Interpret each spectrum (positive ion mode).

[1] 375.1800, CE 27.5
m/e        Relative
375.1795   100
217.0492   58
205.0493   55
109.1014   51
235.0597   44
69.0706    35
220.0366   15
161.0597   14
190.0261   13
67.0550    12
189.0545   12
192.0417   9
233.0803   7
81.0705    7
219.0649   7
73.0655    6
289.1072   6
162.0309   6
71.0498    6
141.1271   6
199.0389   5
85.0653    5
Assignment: Composition C21H27O6+; not identified further. Confidence 0.97.
Assigned peaks: m/z 67.0550 C5H7+; m/z 69.0706 C5H9+; m/z 71.0498 C4H7O+; m/z 73.0655 C4H9O+; m/z 81.0705 C6H9+; m/z 85.0653 C5H9O+; m/z 109.1014 C8H13+; m/z 141.1271 C9H17O+; m/z 161.0597 C10H9O2+; m/z 162.0309 C9H6O3+•; m/z 189.0545 C11H9O3+; m/z 190.0261 C10H6O4+•; m/z 192.0417 C10H8O4+•; m/z 199.0389 C12H7O3+; m/z 205.0493 C11H9O4+; m/z 217.0492 C12H9O4+; m/z 219.0649 C12H11O4+; m/z 220.0366 C11H8O5+•; m/z 233.0803 C13H13O4+; m/z 235.0597 C12H11O5+; m/z 289.1072 C16H17O5+ (loss of C5H10O); m/z 375.1795 C21H27O6+ (precursor)

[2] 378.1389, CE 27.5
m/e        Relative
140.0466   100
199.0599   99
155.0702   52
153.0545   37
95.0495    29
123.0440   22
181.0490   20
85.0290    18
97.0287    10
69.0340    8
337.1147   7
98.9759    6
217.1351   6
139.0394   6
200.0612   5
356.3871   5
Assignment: Glucosyringic acid, COc1cc(C(=O)O)cc(OC)c1OC1OC(CO)C(O)C(O)C1O or a close isomer (C15H20O10, [M+NH4]+). Confidence 0.91.
Candidates for C15H20O10 [M+NH4]+, with the chance of each: 39% Glucosyringic acid, COc1cc(C(=O)O)cc(OC)c1OC1OC(CO)C(O)C(O)C1O; 12% Benzoic acid + 1O, 2MeO, O-Hex, COc1cc(C(=O)OC2OC(CO)C(O)C(O)C2O)cc(OC)c1O; 49% not listed
Assigned peaks: m/z 69.0340 C4H5O+; m/z 85.0290 C4H5O2+; m/z 95.0495 C6H7O+; m/z 97.0287 C5H5O2+; m/z 123.0440 C7H7O2+; m/z 139.0394 C7H7O3+; m/z 140.0466 C7H8O3+•; m/z 153.0545 C8H9O3+; m/z 155.0702 C8H11O3+; m/z 181.0490 C9H9O4+; m/z 199.0599 C9H11O5+; m/z 337.1147 C13H21O10+ (loss of C2H3N)

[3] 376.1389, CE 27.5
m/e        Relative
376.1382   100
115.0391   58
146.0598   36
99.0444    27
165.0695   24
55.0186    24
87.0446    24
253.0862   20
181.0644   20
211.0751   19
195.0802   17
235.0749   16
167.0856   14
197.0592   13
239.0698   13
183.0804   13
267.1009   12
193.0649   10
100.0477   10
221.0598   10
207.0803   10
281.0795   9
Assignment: Tentative composition C19H22NO7+. Confidence 0.78.
Assigned peaks: m/z 55.0186 C3H3O+; m/z 87.0446 C4H7O2+; m/z 99.0444 C5H7O2+; m/z 115.0391 C5H7O3+; m/z 146.0598 C9H8NO+; m/z 165.0695 C13H9+; m/z 167.0856 C13H11+; m/z 181.0644 C13H9O+; m/z 183.0804 C13H11O+; m/z 193.0649 C14H9O+; m/z 195.0802 C14H11O+; m/z 197.0592 C13H9O2+; m/z 207.0803 C15H11O+; m/z 211.0751 C14H11O2+; m/z 235.0749 C16H11O2+; m/z 239.0698 C15H11O3+; m/z 253.0862 C16H13O3+; m/z 267.1009 C17H15O3+; m/z 376.1382 C19H22NO7+ (precursor)

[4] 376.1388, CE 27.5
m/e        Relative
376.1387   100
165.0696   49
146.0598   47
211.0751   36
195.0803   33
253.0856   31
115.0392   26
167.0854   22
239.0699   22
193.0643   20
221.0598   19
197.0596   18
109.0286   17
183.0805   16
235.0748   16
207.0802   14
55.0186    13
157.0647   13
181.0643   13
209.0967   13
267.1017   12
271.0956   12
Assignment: Tentative composition C19H22NO7+. Confidence 0.78.
Assigned peaks: m/z 55.0186 C3H3O+; m/z 109.0286 C6H5O2+; m/z 115.0392 C5H7O3+; m/z 146.0598 C9H8NO+; m/z 157.0647 C11H9O+; m/z 165.0696 C13H9+; m/z 167.0854 C13H11+; m/z 181.0643 C13H9O+; m/z 183.0805 C13H11O+; m/z 193.0643 C14H9O+; m/z 195.0803 C14H11O+; m/z 197.0596 C13H9O2+; m/z 207.0802 C15H11O+; m/z 209.0967 C15H13O+; m/z 211.0751 C14H11O2+; m/z 235.0748 C16H11O2+; m/z 239.0699 C15H11O3+; m/z 253.0856 C16H13O3+; m/z 267.1017 C17H15O3+; m/z 271.0956 C16H15O4+; m/z 376.1387 C19H22NO7+ (precursor)

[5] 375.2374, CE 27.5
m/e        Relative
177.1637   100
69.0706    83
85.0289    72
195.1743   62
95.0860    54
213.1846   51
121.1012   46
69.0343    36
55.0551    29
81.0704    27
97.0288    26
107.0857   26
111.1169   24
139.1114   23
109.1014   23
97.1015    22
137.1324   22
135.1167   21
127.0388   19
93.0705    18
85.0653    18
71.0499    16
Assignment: Composition C19H35O7+; not identified further. Confidence 1.00.
Assigned peaks: m/z 55.0551 C4H7+; m/z 69.0343 C4H5O+; m/z 69.0706 C5H9+; m/z 71.0499 C4H7O+; m/z 81.0704 C6H9+; m/z 85.0289 C4H5O2+; m/z 85.0653 C5H9O+; m/z 93.0705 C7H9+; m/z 95.0860 C7H11+; m/z 97.0288 C5H5O2+; m/z 97.1015 C7H13+; m/z 107.0857 C8H11+; m/z 109.1014 C8H13+; m/z 111.1169 C8H15+; m/z 121.1012 C9H13+; m/z 127.0388 C6H7O3+; m/z 135.1167 C10H15+; m/z 137.1324 C10H17+; m/z 139.1114 C9H15O+; m/z 177.1637 C13H21+; m/z 195.1743 C13H23O+; m/z 213.1846 C13H25O2+

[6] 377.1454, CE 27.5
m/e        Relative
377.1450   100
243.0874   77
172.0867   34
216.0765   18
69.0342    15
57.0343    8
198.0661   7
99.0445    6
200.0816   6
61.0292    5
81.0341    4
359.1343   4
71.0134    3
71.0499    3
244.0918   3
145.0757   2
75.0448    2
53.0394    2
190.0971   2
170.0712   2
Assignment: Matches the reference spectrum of Riboflavin. Formula C17H20N4O6, ion [M+H]+, structure Cc1cc2nc3c(=O)[nH]c(=O)nc-3n(CC(O)C(O)C(O)CO)c2cc1C.
Assigned peaks: m/z 53.0394 C4H5+; m/z 57.0343 C3H5O+; m/z 61.0292 C2H5O2+; m/z 69.0342 C4H5O+; m/z 71.0134 C3H3O2+; m/z 71.0499 C4H7O+; m/z 75.0448 C3H7O2+; m/z 81.0341 C5H5O+; m/z 99.0445 C5H7O2+; m/z 172.0867 C10H10N3+; m/z 190.0971 C10H12N3O+; m/z 198.0661 C11H8N3O+; m/z 200.0816 C11H10N3O+; m/z 216.0765 C11H10N3O2+; m/z 359.1343 C17H19N4O5+ (loss of H2O); m/z 377.1450 C17H21N4O6+ (precursor)

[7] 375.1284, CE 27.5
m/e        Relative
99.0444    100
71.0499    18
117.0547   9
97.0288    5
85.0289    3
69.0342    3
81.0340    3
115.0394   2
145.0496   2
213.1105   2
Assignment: Ion C16H23O10+, likely [M+H]+ of C16H22O10; structure open. Confidence 0.93.
Assigned peaks: m/z 71.0499 C4H7O+; m/z 97.0288 C5H5O2+; m/z 99.0444 C5H7O2+; m/z 117.0547 C5H9O3+

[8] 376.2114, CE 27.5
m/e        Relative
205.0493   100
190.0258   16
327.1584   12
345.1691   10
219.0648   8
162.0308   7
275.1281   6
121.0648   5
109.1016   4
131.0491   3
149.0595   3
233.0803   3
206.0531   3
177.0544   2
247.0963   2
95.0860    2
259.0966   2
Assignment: Ion C21H30NO5+, likely [M+NH4]+ of C21H26O5; structure open. Confidence 0.98.
Assigned peaks: m/z 109.1016 C8H13+; m/z 121.0648 C8H9O+; m/z 190.0258 C10H6O4+•; m/z 205.0493 C11H9O4+; m/z 219.0648 C12H11O4+; m/z 275.1281 C16H19O4+; m/z 327.1584 C20H23O4+ (loss of CH7NO); m/z 345.1691 C20H25O5+ (loss of CH5N)

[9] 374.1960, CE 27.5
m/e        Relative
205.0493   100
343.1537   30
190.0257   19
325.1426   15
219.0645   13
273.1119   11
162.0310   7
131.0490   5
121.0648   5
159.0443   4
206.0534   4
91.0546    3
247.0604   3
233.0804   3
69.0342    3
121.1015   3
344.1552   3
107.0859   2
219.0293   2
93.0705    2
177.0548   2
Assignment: Ion C21H28NO5+, likely [M+NH4]+ of C21H24O5; structure open. Confidence 0.98.
Assigned peaks: m/z 121.0648 C8H9O+; m/z 131.0490 C9H7O+; m/z 190.0257 C10H6O4+•; m/z 205.0493 C11H9O4+; m/z 219.0645 C12H11O4+; m/z 273.1119 C16H17O4+; m/z 325.1426 C20H21O4+ (loss of CH7NO); m/z 343.1537 C20H23O5+ (loss of CH5N)

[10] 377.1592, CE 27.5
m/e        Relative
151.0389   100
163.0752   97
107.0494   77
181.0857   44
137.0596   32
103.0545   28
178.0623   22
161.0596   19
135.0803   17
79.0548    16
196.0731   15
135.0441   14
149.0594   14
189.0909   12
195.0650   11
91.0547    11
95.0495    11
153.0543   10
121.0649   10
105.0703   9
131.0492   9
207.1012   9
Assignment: Composition C20H25O7+; not identified further. Confidence 1.00.
Assigned peaks: m/z 79.0548 C6H7+; m/z 91.0547 C7H7+; m/z 95.0495 C6H7O+; m/z 103.0545 C8H7+; m/z 105.0703 C8H9+; m/z 107.0494 C7H7O+; m/z 121.0649 C8H9O+; m/z 131.0492 C9H7O+; m/z 135.0441 C8H7O2+; m/z 135.0803 C9H11O+; m/z 137.0596 C8H9O2+; m/z 149.0594 C9H9O2+; m/z 151.0389 C8H7O3+; m/z 153.0543 C8H9O3+; m/z 161.0596 C10H9O2+; m/z 163.0752 C10H11O2+; m/z 178.0623 C10H10O3+•; m/z 181.0857 C10H13O3+; m/z 189.0909 C12H13O2+; m/z 195.0650 C10H11O4+; m/z 196.0731 C10H12O4+•; m/z 207.1012 C12H15O3+

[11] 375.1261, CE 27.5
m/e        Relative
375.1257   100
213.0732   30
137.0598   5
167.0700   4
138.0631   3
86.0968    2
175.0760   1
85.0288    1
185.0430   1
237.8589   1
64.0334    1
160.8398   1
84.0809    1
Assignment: Ion C14H24NaO10+, likely [M+Na]+ of C14H24O10; structure open. Confidence 0.96.
Assigned peaks: m/z 137.0598 C8H9O2+; m/z 167.0700 C9H11O3+; m/z 175.0760 C11H11O2+; m/z 213.0732 C8H14NaO5+; m/z 375.1257 C14H24NaO10+ (precursor)

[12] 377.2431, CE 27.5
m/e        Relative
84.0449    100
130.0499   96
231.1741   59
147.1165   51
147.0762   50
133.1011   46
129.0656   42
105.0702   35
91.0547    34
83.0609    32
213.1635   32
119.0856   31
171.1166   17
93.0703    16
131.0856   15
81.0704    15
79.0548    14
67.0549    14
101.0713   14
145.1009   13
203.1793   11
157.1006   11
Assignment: Level 3: related to FA 20:4 amide of glutamine, with -C4H8 (-56.0626 Da). Ion C21H33N2O4+, neutral C21H32N2O4. Suggests C4H8 fewer (shorter chain). Treat the relationship as a lead only.
Assigned peaks: m/z 67.0549 C5H7+; m/z 79.0548 C6H7+; m/z 81.0704 C6H9+; m/z 83.0609 C4H7N2+; m/z 84.0449 C4H6NO+; m/z 91.0547 C7H7+; m/z 93.0703 C7H9+; m/z 101.0713 C4H9N2O+; m/z 105.0702 C8H9+; m/z 119.0856 C9H11+; m/z 129.0656 C5H9N2O2+; m/z 130.0499 C5H8NO3+; m/z 131.0856 C10H11+; m/z 133.1011 C10H13+; m/z 145.1009 C11H13+; m/z 147.0762 C5H11N2O3+; m/z 147.1165 C11H15+; m/z 157.1006 C12H13+; m/z 171.1166 C13H15+; m/z 203.1793 C15H23+; m/z 213.1635 C16H21+; m/z 231.1741 C16H23O+

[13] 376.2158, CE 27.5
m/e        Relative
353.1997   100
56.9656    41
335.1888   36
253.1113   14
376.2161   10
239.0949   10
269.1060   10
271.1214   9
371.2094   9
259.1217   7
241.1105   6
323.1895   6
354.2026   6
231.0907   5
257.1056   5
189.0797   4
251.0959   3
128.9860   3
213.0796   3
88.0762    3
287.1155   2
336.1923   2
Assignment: Unassigned.

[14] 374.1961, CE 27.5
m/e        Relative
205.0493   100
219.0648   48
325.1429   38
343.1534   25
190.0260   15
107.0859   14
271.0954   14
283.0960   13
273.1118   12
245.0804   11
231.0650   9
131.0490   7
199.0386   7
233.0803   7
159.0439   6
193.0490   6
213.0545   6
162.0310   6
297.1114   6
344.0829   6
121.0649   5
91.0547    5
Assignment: Ion C21H28NO5+, likely [M+NH4]+ of C21H24O5; structure open. Confidence 0.97.
Assigned peaks: m/z 91.0547 C7H7+; m/z 107.0859 C8H11+; m/z 121.0649 C8H9O+; m/z 131.0490 C9H7O+; m/z 159.0439 C10H7O2+; m/z 190.0260 C10H6O4+•; m/z 193.0490 C10H9O4+; m/z 199.0386 C12H7O3+; m/z 205.0493 C11H9O4+; m/z 213.0545 C13H9O3+; m/z 219.0648 C12H11O4+; m/z 231.0650 C13H11O4+; m/z 233.0803 C13H13O4+; m/z 245.0804 C14H13O4+; m/z 273.1118 C16H17O4+; m/z 297.1114 C18H17O4+ (loss of C3H11NO); m/z 325.1429 C20H21O4+ (loss of CH7NO); m/z 343.1534 C20H23O5+ (loss of CH5N)

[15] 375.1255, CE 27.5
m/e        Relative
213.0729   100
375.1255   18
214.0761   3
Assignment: Composition C14H24NaO10+; not identified further. Confidence 0.97.
Assigned peaks: m/z 213.0729 C8H14NaO5+; m/z 375.1255 C14H24NaO10+ (precursor)

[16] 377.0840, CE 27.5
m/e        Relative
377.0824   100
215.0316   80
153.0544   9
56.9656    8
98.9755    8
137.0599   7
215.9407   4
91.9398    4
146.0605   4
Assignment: No confident match or formula.

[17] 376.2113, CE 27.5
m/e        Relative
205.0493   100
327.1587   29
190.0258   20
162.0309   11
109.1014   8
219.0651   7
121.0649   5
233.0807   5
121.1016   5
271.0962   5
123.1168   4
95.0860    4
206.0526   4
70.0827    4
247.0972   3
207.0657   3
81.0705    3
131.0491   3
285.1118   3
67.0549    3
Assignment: Ion C21H30NO5+, likely [M+NH4]+ of C21H26O5; structure open. Confidence 0.98.
Assigned peaks: m/z 109.1014 C8H13+; m/z 121.0649 C8H9O+; m/z 121.1016 C9H13+; m/z 162.0309 C9H6O3+•; m/z 190.0258 C10H6O4+•; m/z 205.0493 C11H9O4+; m/z 219.0651 C12H11O4+; m/z 233.0807 C13H13O4+; m/z 327.1587 C20H23O4+ (loss of CH7NO)

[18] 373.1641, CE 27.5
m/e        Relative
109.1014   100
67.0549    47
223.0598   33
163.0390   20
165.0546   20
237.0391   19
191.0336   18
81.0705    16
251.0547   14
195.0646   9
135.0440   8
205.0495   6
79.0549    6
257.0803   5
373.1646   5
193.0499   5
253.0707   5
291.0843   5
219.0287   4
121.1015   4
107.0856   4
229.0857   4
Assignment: Tentative composition C21H25O6+. Confidence 0.87.
Assigned peaks: m/z 67.0549 C5H7+; m/z 79.0549 C6H7+; m/z 81.0705 C6H9+; m/z 109.1014 C8H13+; m/z 121.1015 C9H13+; m/z 135.0440 C8H7O2+; m/z 163.0390 C9H7O3+; m/z 165.0546 C9H9O3+; m/z 191.0336 C10H7O4+; m/z 193.0499 C10H9O4+; m/z 195.0646 C10H11O4+; m/z 205.0495 C11H9O4+; m/z 219.0287 C11H7O5+; m/z 223.0598 C11H11O5+; m/z 237.0391 C11H9O6+; m/z 251.0547 C12H11O6+; m/z 253.0707 C12H13O6+; m/z 257.0803 C15H13O4+; m/z 373.1646 C21H25O6+ (precursor)

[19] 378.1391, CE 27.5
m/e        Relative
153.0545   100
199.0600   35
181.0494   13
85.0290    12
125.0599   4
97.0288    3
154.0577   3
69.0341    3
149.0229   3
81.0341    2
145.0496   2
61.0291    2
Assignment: Ion C15H24NO10+, likely [M+NH4]+ of C15H20O10; structure open. Confidence 0.97.
Assigned peaks: m/z 85.0290 C4H5O2+; m/z 125.0599 C7H9O2+; m/z 153.0545 C8H9O3+; m/z 181.0494 C9H9O4+; m/z 199.0600 C9H11O5+

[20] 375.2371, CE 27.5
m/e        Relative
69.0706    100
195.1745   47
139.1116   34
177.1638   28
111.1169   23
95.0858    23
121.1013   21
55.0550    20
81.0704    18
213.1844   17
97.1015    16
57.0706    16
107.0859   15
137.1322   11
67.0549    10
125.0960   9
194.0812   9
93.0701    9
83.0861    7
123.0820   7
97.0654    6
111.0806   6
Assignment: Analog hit: 3,5,5-Trimethyl-4-[3-(beta-D-glucopyranosyloxy)butyl]-2-cyclohexene-1-one | CC1=CC(=O)CC(C)(C)C1CCC(C)OC1OC(CO)C(O)C(O)C1O | [M+H]+ | delta +2.0157 | +H2. That gives C19H34O7 ([M+H]+). Treat the relationship as a lead only.
Assigned peaks: m/z 55.0550 C4H7+; m/z 57.0706 C4H9+; m/z 67.0549 C5H7+; m/z 69.0706 C5H9+; m/z 81.0704 C6H9+; m/z 83.0861 C6H11+; m/z 93.0701 C7H9+; m/z 95.0858 C7H11+; m/z 97.0654 C6H9O+; m/z 97.1015 C7H13+; m/z 107.0859 C8H11+; m/z 111.0806 C7H11O+; m/z 111.1169 C8H15+; m/z 121.1013 C9H13+; m/z 125.0960 C8H13O+; m/z 137.1322 C10H17+; m/z 139.1116 C9H15O+; m/z 177.1638 C13H21+; m/z 195.1745 C13H23O+; m/z 213.1844 C13H25O2+

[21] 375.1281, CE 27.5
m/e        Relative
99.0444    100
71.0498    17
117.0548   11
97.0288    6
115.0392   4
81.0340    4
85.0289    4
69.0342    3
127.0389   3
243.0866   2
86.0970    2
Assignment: Ion C16H23O10+, likely [M+H]+ of C16H22O10; structure open. Likely class: Saccharolipids. Confidence 0.93.
Assigned peaks: m/z 71.0498 C4H7O+; m/z 97.0288 C5H5O2+; m/z 99.0444 C5H7O2+; m/z 115.0392 C5H7O3+; m/z 117.0548 C5H9O3+

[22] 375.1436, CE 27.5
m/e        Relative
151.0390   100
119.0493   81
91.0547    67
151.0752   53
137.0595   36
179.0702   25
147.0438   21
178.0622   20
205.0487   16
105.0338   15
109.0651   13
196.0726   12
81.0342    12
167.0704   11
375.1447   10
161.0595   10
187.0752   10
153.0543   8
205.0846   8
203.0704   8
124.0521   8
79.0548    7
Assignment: Ion C20H23O7+, likely [M+H]+ of C20H22O7; structure open. Confidence 0.88.
Assigned peaks: m/z 79.0548 C6H7+; m/z 81.0342 C5H5O+; m/z 91.0547 C7H7+; m/z 105.0338 C7H5O+; m/z 109.0651 C7H9O+; m/z 119.0493 C8H7O+; m/z 137.0595 C8H9O2+; m/z 147.0438 C9H7O2+; m/z 151.0390 C8H7O3+; m/z 151.0752 C9H11O2+; m/z 153.0543 C8H9O3+; m/z 161.0595 C10H9O2+; m/z 167.0704 C9H11O3+; m/z 178.0622 C10H10O3+•; m/z 179.0702 C10H11O3+; m/z 187.0752 C12H11O2+; m/z 196.0726 C10H12O4+•; m/z 203.0704 C12H11O3+; m/z 375.1447 C20H23O7+ (precursor)

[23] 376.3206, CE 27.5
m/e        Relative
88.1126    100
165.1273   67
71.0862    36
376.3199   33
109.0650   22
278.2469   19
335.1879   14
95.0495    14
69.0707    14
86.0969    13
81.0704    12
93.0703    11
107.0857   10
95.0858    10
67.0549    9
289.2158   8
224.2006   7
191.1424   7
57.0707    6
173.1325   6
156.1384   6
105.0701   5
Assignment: Ion C24H42NO2+, likely [M+H]+ of C24H41NO2; structure open. Confidence 0.75.
Assigned peaks: m/z 57.0707 C4H9+; m/z 67.0549 C5H7+; m/z 69.0707 C5H9+; m/z 71.0862 C5H11+; m/z 81.0704 C6H9+; m/z 86.0969 C5H12N+; m/z 88.1126 C5H14N+; m/z 93.0703 C7H9+; m/z 95.0495 C6H7O+; m/z 95.0858 C7H11+; m/z 105.0701 C8H9+; m/z 107.0857 C8H11+; m/z 109.0650 C7H9O+; m/z 156.1384 C9H18NO+; m/z 165.1273 C11H17O+; m/z 173.1325 C13H17+; m/z 191.1424 C13H19O+; m/z 224.2006 C14H26NO+; m/z 278.2469 C18H32NO+ (loss of C6H10O); m/z 289.2158 C19H29O2+ (loss of C5H13N); m/z 376.3199 C24H42NO2+ (precursor)

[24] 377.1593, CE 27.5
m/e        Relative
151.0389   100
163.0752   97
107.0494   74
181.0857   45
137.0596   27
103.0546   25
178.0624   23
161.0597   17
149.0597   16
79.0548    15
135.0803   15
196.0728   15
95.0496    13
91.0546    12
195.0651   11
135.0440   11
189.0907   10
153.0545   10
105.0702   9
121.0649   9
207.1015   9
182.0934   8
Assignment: Composition C20H25O7+; not identified further. Confidence 1.00.
Assigned peaks: m/z 79.0548 C6H7+; m/z 91.0546 C7H7+; m/z 95.0496 C6H7O+; m/z 103.0546 C8H7+; m/z 105.0702 C8H9+; m/z 107.0494 C7H7O+; m/z 121.0649 C8H9O+; m/z 135.0440 C8H7O2+; m/z 135.0803 C9H11O+; m/z 137.0596 C8H9O2+; m/z 149.0597 C9H9O2+; m/z 151.0389 C8H7O3+; m/z 153.0545 C8H9O3+; m/z 161.0597 C10H9O2+; m/z 163.0752 C10H11O2+; m/z 178.0624 C10H10O3+•; m/z 181.0857 C10H13O3+; m/z 189.0907 C12H13O2+; m/z 195.0651 C10H11O4+; m/z 196.0728 C10H12O4+•; m/z 207.1015 C12H15O3+

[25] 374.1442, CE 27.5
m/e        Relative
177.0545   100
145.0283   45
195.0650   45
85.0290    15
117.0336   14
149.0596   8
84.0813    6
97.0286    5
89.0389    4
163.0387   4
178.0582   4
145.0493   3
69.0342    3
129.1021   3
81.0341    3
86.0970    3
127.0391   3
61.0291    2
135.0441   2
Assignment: Composition C16H24NO9+; not identified further. Confidence 1.00.
Assigned peaks: m/z 85.0290 C4H5O2+; m/z 89.0389 C7H5+; m/z 97.0286 C5H5O2+; m/z 117.0336 C8H5O+; m/z 145.0283 C9H5O2+; m/z 149.0596 C9H9O2+; m/z 163.0387 C9H7O3+; m/z 177.0545 C10H9O3+; m/z 195.0650 C10H11O4+

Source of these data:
Organism listed for the study: Clematis chinensis
Instrument: Q Exactive
Study: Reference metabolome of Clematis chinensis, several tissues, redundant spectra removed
